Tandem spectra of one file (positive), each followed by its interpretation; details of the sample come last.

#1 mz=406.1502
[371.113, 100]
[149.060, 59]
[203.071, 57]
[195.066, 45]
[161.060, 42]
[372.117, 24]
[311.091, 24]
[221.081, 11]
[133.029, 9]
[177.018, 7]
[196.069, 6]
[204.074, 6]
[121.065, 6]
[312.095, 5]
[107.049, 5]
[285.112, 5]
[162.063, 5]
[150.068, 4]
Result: Ion C20H24NO8+, likely [M+NH4]+ of C20H20O8; structure open. RT = 206 s.
Peaks:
- 371.113 C20H19O7+
- 311.091 C18H15O5+
- 285.112 C17H17O4+
- 221.081 C12H13O4+
- 203.071 C12H11O3+
- 195.066 C10H11O4+
- 177.018 C9H5O4+
- 161.060 C10H9O2+
- 149.060 C9H9O2+
- 133.029 C8H5O2+
- 121.065 C8H9O+
- 107.049 C7H7O+

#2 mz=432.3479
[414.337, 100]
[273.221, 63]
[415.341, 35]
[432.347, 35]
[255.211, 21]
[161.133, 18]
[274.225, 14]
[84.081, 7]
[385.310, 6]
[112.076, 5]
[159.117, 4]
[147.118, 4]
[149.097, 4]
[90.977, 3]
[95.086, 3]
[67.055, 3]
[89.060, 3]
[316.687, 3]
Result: Ion C27H46NO3+, likely [M+H]+ of C27H45NO3; structure open. Class: Steroids and steroid derivatives. RT = 212 s.
Structure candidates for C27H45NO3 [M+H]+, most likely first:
- CC1CNC2(OC3CC4C5CCC6CC(O)CCC6(C)C5CCC4(C)C3C2C)C(O)C1 (0.09)
- CC1CNC2C(C)C3C(CC4C5CCC6CC(O)CCC6(C)C5CCC43C)OC2(O)C1 (0.04)
- CC1CNC2(CC1O)OC1CC3C4CCC5CC(O)CCC5(C)C4CCC3(C)C1C2C (0.04)
- other (0.83)
Peaks:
- 432.347 C27H46NO3+ (precursor)
- 414.337 C27H44NO2+
- 385.310 C26H41O2+
- 273.221 C19H29O+
- 255.211 C19H27+
- 161.133 C12H17+
- 159.117 C12H15+
- 149.097 C10H13O+
- 147.118 C11H15+
- 112.076 C6H10NO+
- 84.081 C5H10N+

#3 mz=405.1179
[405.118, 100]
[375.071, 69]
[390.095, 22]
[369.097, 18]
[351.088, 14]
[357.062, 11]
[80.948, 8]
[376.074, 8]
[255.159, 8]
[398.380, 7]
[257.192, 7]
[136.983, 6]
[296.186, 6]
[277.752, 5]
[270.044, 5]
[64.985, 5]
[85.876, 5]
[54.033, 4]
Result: The ion is C20H21O9+. Class: Flavonoids. RT = 224 s.
Peaks:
- 405.118 C20H21O9+ (precursor)
- 390.095 C19H18O9+•
- 375.071 C18H15O9+
- 369.097 C20H17O7+
- 357.062 C18H13O8+
- 351.088 C20H15O6+

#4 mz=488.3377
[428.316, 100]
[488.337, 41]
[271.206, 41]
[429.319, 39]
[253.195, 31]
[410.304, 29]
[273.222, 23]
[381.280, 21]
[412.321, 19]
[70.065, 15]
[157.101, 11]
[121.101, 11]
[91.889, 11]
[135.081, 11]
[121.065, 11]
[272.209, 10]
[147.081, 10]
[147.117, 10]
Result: Ion C29H46NO5+, likely [M+H]+ of C29H45NO5; structure open. Class: Steroids and steroid derivatives. RT = 219 s.
Peaks:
- 488.337 C29H46NO5+ (precursor)
- 428.316 C27H42NO3+
- 412.321 C27H42NO2+
- 410.304 C24H42O5+•
- 381.280 C26H37O2+
- 273.222 C19H29O+
- 271.206 C19H27O+
- 253.195 C19H25+
- 157.101 C12H13+
- 147.117 C11H15+
- 147.081 C10H11O+
- 135.081 C9H11O+
- 121.101 C9H13+
- 121.065 C8H9O+
- 70.065 C4H8N+

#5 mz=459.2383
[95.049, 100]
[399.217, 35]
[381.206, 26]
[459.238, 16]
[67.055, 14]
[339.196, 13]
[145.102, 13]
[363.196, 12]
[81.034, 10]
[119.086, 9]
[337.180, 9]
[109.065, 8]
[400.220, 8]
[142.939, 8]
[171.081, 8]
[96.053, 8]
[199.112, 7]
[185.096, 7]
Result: The ion is C26H35O7+. RT = 228 s.
Peaks:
- 459.238 C26H35O7+ (precursor)
- 399.217 C24H31O5+
- 381.206 C24H29O4+
- 363.196 C24H27O3+
- 339.196 C22H27O3+
- 337.180 C22H25O3+
- 199.112 C14H15O+
- 185.096 C13H13O+
- 171.081 C12H11O+
- 145.102 C11H13+
- 119.086 C9H11+
- 109.065 C7H9O+
- 95.049 C6H7O+
- 81.034 C5H5O+
- 67.055 C5H7+

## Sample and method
Species: Homo sapiens
MS platform: Q Exactive
Preparation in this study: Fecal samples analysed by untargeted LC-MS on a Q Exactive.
Material: feces
Clinical group: inflammatory bowel disease
Study: IBD Stool Samples Metabolomics
